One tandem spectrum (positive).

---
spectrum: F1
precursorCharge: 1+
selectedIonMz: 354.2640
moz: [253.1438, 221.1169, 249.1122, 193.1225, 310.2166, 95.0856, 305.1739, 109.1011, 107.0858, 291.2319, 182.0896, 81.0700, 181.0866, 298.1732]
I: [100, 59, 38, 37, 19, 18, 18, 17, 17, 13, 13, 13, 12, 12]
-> The ion is C20H36NO4+. Elutes at 10.5 min.
Assigned peaks: 81.0700: C6H9+ | 95.0856: C7H11+ | 107.0858: C8H11+ | 109.1011: C8H13+ | 181.0866: C10H13O3+ loss of C10H23NO | 193.1225: C12H17O2+ loss of C8H19NO2 | 253.1438: C14H21O4+ loss of C6H15N | 291.2319: C19H31O2+ loss of CH5NO2

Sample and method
Source given for the study: Ocean Environmental Samples
Instrument: Q Exactive
Setting: ocean, CCE P2107 cruise
Method: Q Exactive
Dataset: 220420 CCEP2107JA EnvMetabOrbi
